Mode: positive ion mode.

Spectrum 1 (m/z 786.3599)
95.085:13.7 C7H11+
107.085:9.2 C8H11+
123.080:14.5 C8H11O+
151.075:21.8 C9H11O2+
163.112:17.0 C11H15O+
179.107:7.8 C11H15O2+
191.108:8.9
361.105:5.7 C22H17O5+
362.113:30.7 C20H16N3O4+
363.115:9.1
754.334:100.0 C42H48N3O10+ loss of CH4O
755.336:43.1
756.344:9.8
786.359:55.3 C43H52N3O11+ precursor
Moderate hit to Rifaximin, COC1C=COC2(C)Oc3c(C)c(O)c4c(O)c(c5c(nc6cc(C)ccn65)c4c3C2=O)NC(=O)C(C)=CC=CC(C)C(O)C(C)C(O)C(C)C(OC(C)=O)C1C; C43H51N3O11 as [M+H]+. The formula is firmer than the structure. Retention 240 s.

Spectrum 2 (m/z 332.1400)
174.069:1.1
189.046:2.4 C10H6FN2O+
191.063:1.5
203.060:6.3
204.068:2.9
205.075:2.7
231.056:5.8 C12H8FN2O2+
231.091:1.7
245.109:13.4
246.112:1.5
288.150:37.5 C16H19FN3O+ loss of CO2
289.156:5.3
314.126:2.3
332.140:100.0 C17H19FN3O3+ precursor
C17H19FN3O3+; most likely C17H18FN3O3 as [M+H]+. No structure assigned. Estimated probability 0.96. Retention 146 s.

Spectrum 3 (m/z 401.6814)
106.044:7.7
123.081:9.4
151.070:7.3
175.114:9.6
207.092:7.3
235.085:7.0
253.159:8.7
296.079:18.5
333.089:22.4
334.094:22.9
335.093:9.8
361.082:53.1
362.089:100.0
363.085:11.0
Unknown. Retention 270 s.

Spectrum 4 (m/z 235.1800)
86.097:50.7 C5H12N+
87.101:1.9
235.180:100.0 C14H23N2O+ precursor
C14H23N2O+; most likely C14H22N2O as [M+H]+. No structure assigned. Estimated probability 0.99. Retention 138 s.

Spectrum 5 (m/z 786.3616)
91.054:12.0 C7H7+
95.085:18.1 C7H11+
147.119:12.2
151.075:18.9 C9H11O2+
161.095:19.3 C11H13O+
163.113:15.5
179.107:11.2
347.104:18.6
362.113:51.9 C20H16N3O4+
363.121:18.4 C22H19O5+
754.334:100.0 C42H48N3O10+ loss of CH4O
755.336:43.5
756.341:11.8
786.358:59.4 C43H52N3O11+ precursor
Rifaximin, COC1C=COC2(C)Oc3c(C)c(O)c4c(O)c(c5c(nc6cc(C)ccn65)c4c3C2=O)NC(=O)C(C)=CC=CC(C)C(O)C(C)C(O)C(C)C(OC(C)=O)C1C or a close isomer (C43H51N3O11, [M+H]+). Estimated probability 0.96. Retention 243 s.
Chance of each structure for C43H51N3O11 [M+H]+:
- 0.47 Rifaximin, COC1C=COC2(C)Oc3c(C)c(O)c4c(O)c(c5c(nc6cc(C)ccn65)c4c3C2=O)NC(=O)C(C)=CC=CC(C)C(O)C(C)C(O)C(C)C(OC(C)=O)C1C
- 0.18 COC1C=COC2(C)Oc3c(C)c(O)c4c(c3C2=O)C(=N)C(Nc2ccccc2)=C(NC(=O)C(C)=CC=CC(C)C(O)C(C)C(O)C(C)C(OC(C)=O)C1C)C4=O
- 0.04 CCc1ccn2c(c1)nc1c3c4c5cc(O)c3c(O)c(c12)NC(=O)C(C)=CC=CC(C)C(O)C(C)C(O)C(C)C(OC(C)=O)C(C)C(OC)C=COC(C)(O5)C4=O
- 0.31 something else

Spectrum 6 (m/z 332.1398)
98.987:9.4 C4FO2+
146.057:8.1
149.049:6.0
158.069:6.6
187.022:6.8
222.003:7.0
231.056:93.4 C12H8FN2O2+
232.057:13.5
243.101:6.8 C15H15O3+ loss of C2H4FN3
248.088:6.0
249.071:9.2
314.123:19.4
314.674:6.6
332.138:100.0 C17H19FN3O3+ precursor
C17H19FN3O3+; most likely C17H18FN3O3 as [M+H]+. No structure assigned. Estimated probability 0.97. Retention 158 s.

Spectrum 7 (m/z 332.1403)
188.037:7.2
203.063:7.4
231.056:100.0 C12H8FN2O2+
232.059:8.6
249.070:3.4
314.131:32.9
332.140:99.9 C17H19FN3O3+ precursor
The ion is C17H19FN3O3+. Estimated probability 1.00. Retention 156 s.

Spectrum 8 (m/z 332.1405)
187.029:3.9
188.042:7.1
203.061:4.8
228.104:3.1
231.057:100.0 C12H8FN2O2+
232.062:6.0
245.110:4.8
249.066:3.2
312.136:3.8
314.133:24.7
315.129:6.2
332.140:94.7 C17H19FN3O3+ precursor
C17H19FN3O3+; most likely C17H18FN3O3 as [M+H]+. No structure assigned. Estimated probability 0.94. Retention 157 s.

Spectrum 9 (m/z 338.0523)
113.015:7.5
138.011:5.0 C5H4N3S+
155.037:28.0 C5H7N4S+ (piece *Cc1csc(N=C(N)N)n1)
171.999:3.6 C5H6N3S2+
189.025:100.0 C5H9N4S2+ (piece *SCc1csc(N=C(N)N)n1)
190.029:3.8
191.020:5.6
259.077:34.1 C8H15N6S2+ (piece *N=C(N)CCSCc1csc(N=C(N)N)n1)
260.083:5.6
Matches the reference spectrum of famotidine. Formula C8H15N7O2S3, ion [M+H]+, structure NC(N)=Nc1nc(CSCCC(N)=NS(N)(=O)=O)cs1. Retention 39 s.

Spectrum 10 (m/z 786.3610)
95.086:13.4 C7H11+
145.102:12.2 C11H13+
151.075:25.8 C9H11O2+
163.115:17.5
179.106:10.3 C11H15O2+
347.101:10.9 C20H15N2O4+
361.103:12.9 C17H17N2O7+
362.112:24.8 C20H16N3O4+
363.117:12.5
754.332:100.0 C42H48N3O10+ loss of CH4O
755.338:30.5
756.342:14.1
768.356:10.3
786.363:53.0 C43H52N3O11+ precursor
Level 3: C43H51N3O11 | [M+H]+ | Rifaximin or isomer | COC1C=COC2(C)Oc3c(C)c(O)c4c(O)c(c5c(nc6cc(C)ccn65)c4c3C2=O)NC(=O)C(C)=CC=CC(C)C(O)C(C)C(O)C(C)C(OC(C)=O)C1C. Retention 251 s.

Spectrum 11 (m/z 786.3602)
95.085:14.2 C7H11+
107.084:8.1 C8H11+
123.080:16.7 C8H11O+
151.073:26.5 C7H9N3O+•
163.113:23.1
179.108:9.5
191.109:15.6
347.100:18.3 C20H15N2O4+
361.107:7.8 C22H17O5+
362.114:48.8
363.119:13.4
754.332:100.0 C42H48N3O10+ loss of CH4O
755.338:55.2
786.364:55.2 C43H52N3O11+ precursor
Formula C43H51N3O11, ion [M+H]+. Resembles Rifaximin (n12ccc(C)cc1nc1c3c4c5c(C)c(O)c3c(O)c(c12)NC(=O)C(C)=CC=CC(C)C(O)C(C)C(O)C(C)C(OC(C)=O)C(C)C(OC)C=COC(C)(O5)C4=O) but not peak for peak; possibly an isomer. Retention 240 s.

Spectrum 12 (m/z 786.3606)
107.084:9.9 C8H11+
123.081:10.2 C8H11O+
151.075:22.1 C9H11O2+
163.111:9.9 C11H15O+
179.107:8.2 C11H15O2+
347.102:9.2 C20H15N2O4+
361.102:6.0
362.115:29.3 C25H16NO2+
363.123:10.7
754.333:100.0 C42H48N3O10+ loss of CH4O
755.340:60.2 C42H49N3O10+•
756.336:8.9
768.351:6.0 C43H50N3O10+ loss of H2O
786.362:66.4 C43H52N3O11+ precursor
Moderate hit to Rifaximin, COC1C=COC2(C)Oc3c(C)c(O)c4c(O)c(c5c(nc6cc(C)ccn65)c4c3C2=O)NC(=O)C(C)=CC=CC(C)C(O)C(C)C(O)C(C)C(OC(C)=O)C1C; C43H51N3O11 as [M+H]+. The formula is firmer than the structure. Retention 242 s.

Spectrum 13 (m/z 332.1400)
189.047:2.8
191.061:2.0 C10H8FN2O+
203.060:5.1
204.071:1.9
205.078:3.2
231.056:9.4 C12H8FN2O2+
231.090:2.4 C16H11N2+
245.108:18.1
246.110:2.7
268.145:2.7
288.151:47.8 C16H19FN3O+ loss of CO2
289.153:5.5
314.131:3.4
332.140:100.0 C17H19FN3O3+ precursor
C17H19FN3O3+; most likely C17H18FN3O3 as [M+H]+. No structure assigned. Estimated probability 0.96. Retention 146 s.

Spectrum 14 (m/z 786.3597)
95.086:7.5
97.066:5.9
123.079:7.0 C8H11O+
151.074:28.5 C9H11O2+
153.089:5.9
163.113:14.9
173.092:7.2 C7H13N2O3+
347.103:12.0 C20H15N2O4+
362.113:28.2 C20H16N3O4+
363.112:7.0
754.332:100.0 C42H48N3O10+ loss of CH4O
755.339:52.1 C42H49N3O10+•
756.338:12.2
786.362:66.5 C43H52N3O11+ precursor
Formula C43H51N3O11, ion [M+H]+. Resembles Rifaximin (COC1C=COC2(C)Oc3c(C)c(O)c4c(O)c(c5c(nc6cc(C)ccn65)c4c3C2=O)NC(=O)C(C)=CC=CC(C)C(O)C(C)C(O)C(C)C(OC(C)=O)C1C) but not peak for peak; possibly an isomer. Retention 241 s.

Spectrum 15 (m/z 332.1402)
173.127:1.7
191.057:1.7
203.060:3.8
204.067:3.4
205.078:3.6
215.132:1.8
231.056:4.4 C12H8FN2O2+
231.094:1.9
245.109:14.4 C14H14FN2O+ loss of C3H5NO2
246.107:2.0
268.147:2.5
288.149:43.0 C16H19FN3O+ loss of CO2
289.155:7.2
332.140:100.0 C17H19FN3O3+ precursor
C17H19FN3O3+; most likely C17H18FN3O3 as [M+H]+. No structure assigned. Likely class: Quinolines and derivatives. Estimated probability 0.96. Retention 147 s.

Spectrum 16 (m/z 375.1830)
165.070:19.0 C13H9+
166.076:16.0
201.046:100.0 C13H10Cl+ (piece *C(c1ccccc1)c1ccc(Cl)cc1)
202.049:10.5
203.044:22.3
375.183:10.1 C21H28ClN2O2+ precursor
Hydroxyzine, C21H27ClN2O2, [M+H]+, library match (level 2). SMILES OCCOCCN1CCN(C(c2ccccc2)c2ccc(Cl)cc2)CC1. Retention 185 s.

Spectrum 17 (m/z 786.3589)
107.085:11.8 C8H11+
123.085:9.5
151.077:13.4
163.113:8.3
179.104:8.9
193.120:5.9
347.100:8.1 C20H15N2O4+
362.118:26.2
363.118:12.3 C17H19N2O7+
754.332:100.0 C42H48N3O10+ loss of CH4O
755.331:45.9
756.343:17.4 C42H50N3O10+ loss of CH2O
768.355:6.9
786.360:45.8 C43H52N3O11+ precursor
Rifaximin, COC1C=COC2(C)Oc3c(C)c(O)c4c(O)c(c5c(nc6cc(C)ccn65)c4c3C2=O)NC(=O)C(C)=CC=CC(C)C(O)C(C)C(O)C(C)C(OC(C)=O)C1C or a close isomer (C43H51N3O11, [M+H]+). Estimated probability 0.90. Retention 252 s.
Chance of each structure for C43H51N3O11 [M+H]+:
- 0.50 Rifaximin, COC1C=COC2(C)Oc3c(C)c(O)c4c(O)c(c5c(nc6cc(C)ccn65)c4c3C2=O)NC(=O)C(C)=CC=CC(C)C(O)C(C)C(O)C(C)C(OC(C)=O)C1C
- 0.13 COC1C=COC2(C)Oc3c(C)c(O)c4c(c3C2=O)C(N)=C(Nc2ccccc2)C(=NC(=O)C(C)=CC=CC(C)C(O)C(C)C(O)C(C)C(OC(C)=O)C1C)C4=O
- 0.05 CCc1ccn2c(c1)nc1c3c4c5cc(O)c3c(O)c(c12)NC(=O)C(C)=CC=CC(C)C(O)C(C)C(O)C(C)C(OC(C)=O)C(C)C(OC)C=COC(C)(O5)C4=O
- 0.32 something else

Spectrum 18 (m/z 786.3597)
95.084:5.9 C7H11+
123.080:13.6 C8H11O+
135.081:5.9
137.094:7.3
151.075:19.2 C9H11O2+
163.112:11.8 C11H15O+
179.104:5.5
347.101:8.0 C20H15N2O4+
362.112:27.2 C20H16N3O4+
363.116:6.6
754.333:100.0 C42H48N3O10+ loss of CH4O
755.339:55.3 C42H49N3O10+•
756.341:6.3
786.360:66.4 C43H52N3O11+ precursor
[M+H]+ of C43H51N3O11. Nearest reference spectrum Rifaximin, COC1C=COC2(C)Oc3c(C)c(O)c4c(O)c(c5c(nc6cc(C)ccn65)c4c3C2=O)NC(=O)C(C)=CC=CC(C)C(O)C(C)C(O)C(C)C(OC(C)=O)C1C; the fit is partial, so an isomer is as likely. Retention 241 s.

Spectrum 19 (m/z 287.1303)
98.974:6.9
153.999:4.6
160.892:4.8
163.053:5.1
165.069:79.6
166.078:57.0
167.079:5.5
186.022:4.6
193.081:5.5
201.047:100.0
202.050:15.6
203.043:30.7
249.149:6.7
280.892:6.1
No confident match or formula. Retention 184 s.

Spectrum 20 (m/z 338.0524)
113.016:5.8 C4H5N2S+
155.037:14.1
189.026:100.0 C5H9N4S2+ (piece *SCc1csc(N=C(N)N)n1)
190.027:8.7
191.021:4.6
259.079:43.0 C8H15N6S2+ (piece *N=C(N)CCSCc1csc(N=C(N)N)n1)
261.075:4.8
[M+H]+ of famotidine (C8H15N7O2S3); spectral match. NC(N)=Nc1nc(CSCCC(N)=NS(N)(=O)=O)cs1. Retention 41 s.

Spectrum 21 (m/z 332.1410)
175.030:2.2
175.071:2.2
187.035:2.3
188.039:3.9
203.063:3.3
231.055:63.9 C12H8FN2O2+
232.059:7.2
249.070:3.8
272.119:3.7 C15H15FN3O+ loss of C2H4O2
274.097:2.2
294.123:2.4
314.131:16.5 C17H17FN3O2+ loss of H2O
332.140:100.0 C17H19FN3O3+ precursor
The ion is C17H19FN3O3+. Estimated probability 1.00. Retention 157 s.

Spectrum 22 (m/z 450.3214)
161.132:3.2
201.163:3.4 C15H21+
339.267:9.3 C24H35O+
414.300:100.0 C26H40NO3+ loss of 2 H2O
415.302:24.3
416.307:3.5
432.314:15.6
C26H43NO5, seen as [M+H]+. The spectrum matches Glycoursodeoxycholic acid, CC(CCC(=O)NCC(=O)O)C1CCC2C3C(O)CC4CC(O)CCC4(C)C3CCC12C (MSI level 2). The spectrum does not separate it from Glycohyodeoxycholic acid (CC(CCC(=O)NCC(=O)O)C1CCC2C3CC(O)C4CC(O)CCC4(C)C3CCC12C). Retention 213 s.

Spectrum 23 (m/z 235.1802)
86.096:92.2 C5H12N+
87.102:3.5
235.180:100.0 C14H23N2O+ precursor
C14H23N2O+; most likely C14H22N2O as [M+H]+. No structure assigned. Estimated probability 0.96. Retention 137 s.

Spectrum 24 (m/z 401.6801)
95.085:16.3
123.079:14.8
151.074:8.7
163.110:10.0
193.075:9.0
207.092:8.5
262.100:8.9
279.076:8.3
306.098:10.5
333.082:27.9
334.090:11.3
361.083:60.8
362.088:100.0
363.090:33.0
Not annotated. Retention 269 s.

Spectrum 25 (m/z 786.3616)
95.085:8.1 C7H11+
123.080:9.4 C8H11O+
151.076:12.4 C9H11O2+
161.100:7.8
163.112:8.1 C11H15O+
191.106:8.5 C12H15O2+
297.182:6.6
347.101:7.8 C20H15N2O4+
362.113:24.3 C20H16N3O4+
363.119:9.6
754.335:100.0 C42H48N3O10+ loss of CH4O
755.340:45.1
756.339:7.3
786.362:43.9 C43H52N3O11+ precursor
C43H51N3O11, [M+H]+: Rifaximin or an isomer (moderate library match). C1(O)C(C)C=CC=C(C)C(=O)Nc2c(O)c3c(O)c(C)c4c(c3c3nc5cc(C)ccn5c23)C(=O)C(C)(OC=CC(OC)C(C)C(OC(C)=O)C(C)C(O)C1C)O4. Retention 242 s.

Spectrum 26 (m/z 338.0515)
113.016:4.8 C4H5N2S+
138.011:3.9
155.037:19.7 C5H7N4S+ (piece *Cc1csc(N=C(N)N)n1)
189.025:100.0 C5H9N4S2+ (piece *SCc1csc(N=C(N)N)n1)
190.029:3.6
191.021:6.5
259.078:67.5 C8H15N6S2+ (piece *N=C(N)CCSCc1csc(N=C(N)N)n1)
260.079:8.8
261.074:3.9
338.053:11.0 C8H16N7O2S3+ precursor
famotidine, NC(N)=Nc1nc(CSCCC(N)=NS(N)(=O)=O)cs1; C8H15N7O2S3, [M+H]+. No standard was run. Estimated probability 0.94. Retention 40 s.
Chance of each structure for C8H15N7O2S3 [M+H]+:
- 0.94 famotidine, NC(N)=Nc1nc(CSCCC(N)=NS(N)(=O)=O)cs1
- 0.06 something else

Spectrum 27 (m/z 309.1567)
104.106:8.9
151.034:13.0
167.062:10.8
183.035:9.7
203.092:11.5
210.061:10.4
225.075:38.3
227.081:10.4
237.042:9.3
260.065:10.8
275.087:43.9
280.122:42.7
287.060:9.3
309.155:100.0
No confident match or formula. Retention 124 s.

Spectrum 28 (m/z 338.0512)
86.004:6.3
113.018:22.1
120.081:7.0
125.095:9.1
138.013:25.6
155.038:60.0 C5H7N4S+ (piece *Cc1csc(N=C(N)N)n1)
175.063:8.8 C5H11N4OS+
189.027:100.0
189.065:3.9
190.025:15.1
200.036:5.6
237.097:7.7
259.080:37.9
315.178:7.4
famotidine, NC(N)=Nc1nc(CSCCC(N)=NS(N)(=O)=O)cs1; C8H15N7O2S3, [M+H]+. No standard was run. Estimated probability 0.95. Retention 42 s.
Chance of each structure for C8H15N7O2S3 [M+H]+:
- 0.95 famotidine, NC(N)=Nc1nc(CSCCC(N)=NS(N)(=O)=O)cs1
- 0.05 something else

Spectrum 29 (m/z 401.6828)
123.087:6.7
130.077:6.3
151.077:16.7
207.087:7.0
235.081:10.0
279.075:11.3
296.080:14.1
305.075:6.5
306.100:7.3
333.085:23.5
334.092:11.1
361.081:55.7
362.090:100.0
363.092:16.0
No annotation. Retention 268 s.

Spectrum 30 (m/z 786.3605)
95.086:6.9 C7H11+
123.081:9.8
135.080:5.6 C9H11O+
151.075:16.1 C9H11O2+
163.112:12.5 C11H15O+
179.107:5.2 C11H15O2+
347.104:11.7 C25H15O2+
361.105:6.1 C22H17O5+
362.114:29.0
363.117:7.4
754.334:100.0 C42H48N3O10+ loss of CH4O
755.338:49.3
756.341:13.0
786.360:56.9 C43H52N3O11+ precursor
Formula C43H51N3O11, ion [M+H]+. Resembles Rifaximin (COC1C=COC2(C)Oc3c(C)c(O)c4c(O)c(c5c(nc6cc(C)ccn65)c4c3C2=O)NC(=O)C(C)=CC=CC(C)C(O)C(C)C(O)C(C)C(OC(C)=O)C1C) but not peak for peak; possibly an isomer. Retention 234 s.

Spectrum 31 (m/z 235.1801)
86.096:38.7 C5H12N+
87.099:2.6
235.180:100.0 C14H23N2O+ precursor
C14H23N2O+; most likely C14H22N2O as [M+H]+. No structure assigned. Estimated probability 0.96. Retention 139 s.

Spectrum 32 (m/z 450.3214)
76.039:11.6 C2H6NO2+
149.132:5.3 C11H17+
155.088:5.2
201.167:4.6
238.140:5.4
304.192:8.8 C18H26NO3+
321.257:12.6 C24H33+
322.255:5.8
339.266:18.0 C24H35O+
341.126:5.3
414.300:100.0 C26H40NO3+ loss of 2 H2O
415.304:16.8
416.303:5.3
432.310:4.9 C26H42NO4+ loss of H2O
Glycoursodeoxycholic acid, CC(CCC(=O)NCC(=O)O)C1CCC2C3C(O)CC4CC(O)CCC4(C)C3CCC12C or a close isomer (C26H43NO5, [M+H]+). Likely class: Steroids and steroid derivatives. Estimated probability 0.92. Retention 191 s.

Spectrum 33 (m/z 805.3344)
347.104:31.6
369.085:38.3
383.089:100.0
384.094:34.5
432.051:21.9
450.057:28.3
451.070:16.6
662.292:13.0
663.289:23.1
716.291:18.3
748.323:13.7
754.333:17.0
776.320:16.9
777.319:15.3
No annotation. Retention 238 s.

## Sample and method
Organism: Homo sapiens
MS platform: maXis
Material: feces
Method: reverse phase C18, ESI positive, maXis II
Extract: methanol-water (1:1)
Clinical group: liver cirrhosis
Dataset: twin study
Keywords: fecal, NAFLD, twins
MassIVE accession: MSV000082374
